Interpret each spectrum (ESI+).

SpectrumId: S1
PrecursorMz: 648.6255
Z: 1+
    630.617:999 [C42H80NO2+ (H2O lost)]
    264.269:410 [C18H34N+]
    648.627:219 [precursor]
    612.606:92 [C42H78NO+ (2 H2O lost)]
    282.279:58 [C18H36NO+]
    605.547:42
    252.268:32
    600.604:25
Annotation: Head-group and chain ions give ceramide: Cer 18:1;O2/24:1, C42H81NO3, [M+H]+. Double-bond positions are not determined. Elutes at 8.5 min.

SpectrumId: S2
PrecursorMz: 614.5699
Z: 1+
    579.534:999 [C37H71O4+ (H2O + NH3 lost)]
    341.305:132 [C21H41O3+]
    313.274:122 [C19H37O3+]
    614.571:93 [precursor]
Annotation: Best ion formula, uncertain: C37H76NO5+. Elutes at 8.5 min.

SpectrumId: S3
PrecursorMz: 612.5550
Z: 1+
    577.517:999 [C37H69O4+ (H2O + NH3 lost)]
    313.274:475 [C19H37O3+]
    339.290:448 [C21H39O3+]
    612.555:268 [precursor]
    595.528:62 [C37H71O5+ (NH3 lost)]
Annotation: diacylglycerol; DG 16:0_18:1; C37H70O5; [M+NH4]+. Elutes at 8.0 min.

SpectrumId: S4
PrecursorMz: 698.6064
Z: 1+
    369.351:999 [C27H45+]
    698.606:500 [precursor]
    663.569:108 [C45H75O3+ (H2O + NH3 lost)]
    295.227:90 [C18H31O3+]
    680.585:35
    277.216:28
    161.132:27
    147.117:22
    243.210:21
Annotation: C45H80NO4+; most likely C45H76O4 as [M+NH4]+. No structure assigned. Elutes at 8.6 min.

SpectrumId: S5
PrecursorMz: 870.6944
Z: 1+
    870.693:999 [precursor]
    808.582:289
    184.073:168 [C5H15NO4P+]
    369.351:73 [C27H45+]
    749.506:32
    698.605:26
    625.514:25 [C34H74O7P+]
    808.699:22
    749.556:12
    663.554:11
    853.722:8
    808.668:8
    808.734:8
    645.560:8
    535.428:7
    563.469:7
    601.510:6
    698.646:6
    509.420:6
Annotation: phosphatidylcholine; PC 42:2; C50H96NO8P; [M+H]+. Elutes at 8.7 min.

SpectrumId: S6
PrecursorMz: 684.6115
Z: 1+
    467.409:999 [C29H55O4+]
    684.612:956 [precursor]
    439.378:579 [C27H51O4+]
    495.440:121 [C31H59O4+ (C10H23NO2 lost)]
    411.346:82 [C25H47O4+]
    646.648:44
    183.174:26
Annotation: [M+NH4]+ of TG 38:0, C41H78O6 (rule-based lipid annotation). Elutes at 9.1 min.

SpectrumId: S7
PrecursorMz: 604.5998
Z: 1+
    604.601:999 [precursor]
    264.268:248 [C18H34N+]
    236.237:216 [C16H30N+]
    586.590:83 [C40H76NO+ (H2O lost)]
    429.369:42
    282.279:33 [C18H36NO+]
    436.341:33
    574.593:30 [C39H76NO+ (CH2O lost)]
    254.247:28 [C16H32NO+]
    391.282:26
    224.238:25 [C15H30N+]
    149.024:24
    250.253:16 [C17H32N+]
    252.269:13 [C17H34N+]
    368.389:10 [C24H50NO+]
    340.357:9
    602.686:9
    279.160:8
    602.652:8
    165.092:6
    391.308:6
    167.035:6
Annotation: Ion formula C40H78NO2+; adduct and structure open. Elutes at 8.6 min.

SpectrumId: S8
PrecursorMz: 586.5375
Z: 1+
    551.502:999 [C35H67O4+ (H2O + NH3 lost)]
    313.274:341 [C19H37O3+]
    586.538:113 [precursor]
    569.511:26
Annotation: DG 16:0_16:0, C35H68O5, [M+NH4]+; diacylglycerol by its class-specific fragments. Branching and the place of the chain on the backbone are not determined. Elutes at 8.0 min.

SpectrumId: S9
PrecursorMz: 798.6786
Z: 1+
    780.669:999 [C47H90NO7+ (H2O lost)]
    798.675:495 [precursor]
    618.617:431 [C41H80NO2+ (C6H12O6 lost)]
    264.268:178 [C18H34N+]
    600.605:122 [C41H78NO+ (C6H14O7 lost)]
    391.284:81 [C24H39O4+]
    589.529:75
    636.626:67 [C41H82NO3+ (C6H10O5 lost)]
    184.073:63
    589.459:61
    250.252:47 [C17H32N+]
    602.621:22
    588.607:21
Annotation: C47H92NO8+; most likely C47H91NO8 as [M+H]+. No structure assigned. Class: Sphingolipids. Elutes at 8.2 min.

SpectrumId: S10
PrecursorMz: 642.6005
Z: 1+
    607.563:999 [C39H75O4+ (H2O + NH3 lost)]
    638.641:268
    341.305:235 [C21H41O3+]
    620.631:168
    642.602:127 [precursor]
    632.637:46
    284.296:25
    369.337:20
Annotation: DG 18:0_18:0, C39H76O5, [M+NH4]+; diacylglycerol by its class-specific fragments. Elutes at 9.0 min.

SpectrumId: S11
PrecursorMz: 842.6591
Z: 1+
    842.663:999 [precursor]
    184.073:252 [C5H15NO4P+]
    820.661:221
    784.582:28 [C44H83NO8P+ (C4H10 lost)]
    185.077:15
    824.697:8
    839.976:7
Annotation: Lipid: PC 40:2 (C48H92NO8P, [M+H]+). Elutes at 8.3 min.

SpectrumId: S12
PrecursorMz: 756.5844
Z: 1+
    756.587:999 [precursor]
    337.273:295 [C21H37O3+]
    551.501:218 [C35H67O4+]
    420.321:165
    615.570:86 [C41H75O3+ (C2H8NO4P lost)]
    721.506:57
    184.072:37
    313.274:34 [C19H37O3+]
    580.530:25 [C36H70NO4+ (C7H13O3P lost)]
    460.278:22
    721.609:15
    335.329:15 [C23H43O+]
    586.533:13
    322.348:12 [C22H44N+]
    721.569:11
    369.346:9
    392.291:8
    580.558:6
Annotation: Ion formula C43H83NO7P+; adduct and structure open. Elutes at 8.0 min.

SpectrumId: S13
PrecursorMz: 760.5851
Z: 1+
    760.582:999 [precursor]
    184.073:223 [C5H15NO4P+]
    750.638:140
    737.615:139
    750.551:67
    727.565:32
    369.351:16 [C27H45+]
    702.553:10
    727.636:9
    737.566:8
    185.078:8
    758.174:8
    463.375:7
    505.117:6
    701.550:5
Annotation: PC 34:1, C42H82NO8P, [M+H]+; phosphatidylcholine by its class-specific fragments. Elutes at 8.8 min.

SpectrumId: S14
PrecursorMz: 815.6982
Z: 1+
    815.695:999 [precursor]
    184.074:465 [C5H15NO4P+]
    797.688:76 [C47H94N2O5P+ (H2O lost)]
    813.086:49
    184.961:26
    125.000:22 [C2H6O4P+]
    185.067:11
    184.851:10
Annotation: [M+H]+ of SM 42:1;O2, C47H95N2O6P (rule-based lipid annotation). Elutes at 8.4 min.

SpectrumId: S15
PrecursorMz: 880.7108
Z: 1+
    880.714:999 [precursor]
    784.583:170
    184.073:130 [C5H15NO4P+]
    589.483:65
    768.685:42 [C50H90NO4+ (C2H9O3P lost)]
    551.503:40 [C35H67O4+]
    845.725:34
    721.603:18
    784.686:8
    766.674:7
    277.216:7 [C18H29O2+]
    721.582:7
    768.638:6
Annotation: [M+H]+ of PC O-44:4, C52H98NO7P (rule-based lipid annotation). Elutes at 8.8 min.

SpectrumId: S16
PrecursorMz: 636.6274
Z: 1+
    618.616:999 [C41H80NO2+ (H2O lost)]
    264.269:400 [C18H34N+]
    636.627:213 [precursor]
    600.606:104 [C41H78NO+ (2 H2O lost)]
    250.253:63 [C17H32N+]
    282.279:58 [C18H36NO+]
    252.268:34
    588.607:27
Annotation: ceramide; Cer 18:1;O2/23:0; C41H81NO3; [M+H]+. Double-bond positions are not determined. Elutes at 8.7 min.

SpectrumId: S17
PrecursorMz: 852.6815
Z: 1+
    852.682:999 [precursor]
    829.710:235
    184.073:176 [C5H15NO4P+]
    793.622:20
    669.633:9
    811.696:7
Annotation: Lipid: PC O-42:4 (C50H94NO7P, [M+H]+). Elutes at 8.6 min.

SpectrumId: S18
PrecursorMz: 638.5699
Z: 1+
    603.533:999 [C39H71O4+ (H2O + NH3 lost)]
    339.290:753 [C21H39O3+]
    638.570:278 [precursor]
    617.510:67
    621.544:66 [C39H73O5+ (NH3 lost)]
    265.253:23
Annotation: Head-group and chain ions give diacylglycerol: DG 18:1_18:1, C39H72O5, [M+NH4]+. Chain lengths come from the fragments; sn-positions and double-bond positions are open. Elutes at 8.1 min.

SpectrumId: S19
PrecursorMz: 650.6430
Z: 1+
    632.634:999 [C42H82NO2+ (H2O lost)]
    264.269:398 [C18H34N+]
    650.645:198 [precursor]
    614.623:87 [C42H80NO+ (2 H2O lost)]
    282.280:57 [C18H36NO+]
    252.269:33
    602.622:20
Annotation: Level 3: Cer 18:1;O2/24:0 | C42H83NO3 | [M+H]+. Elutes at 9.0 min.

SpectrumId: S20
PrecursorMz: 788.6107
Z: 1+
    788.613:999 [precursor]
    184.073:247 [C5H15NO4P+]
    185.077:22
    647.630:7
    770.666:6
    786.100:5
    186.078:5
Annotation: Fragments are those of a phosphatidylcholine. Mass fits PC 36:1, C44H86NO8P, as [M+H]+. Elutes at 8.7 min.

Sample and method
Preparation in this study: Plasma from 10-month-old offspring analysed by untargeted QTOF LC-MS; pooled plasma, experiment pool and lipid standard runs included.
Sample: run type: pooled QC
Project: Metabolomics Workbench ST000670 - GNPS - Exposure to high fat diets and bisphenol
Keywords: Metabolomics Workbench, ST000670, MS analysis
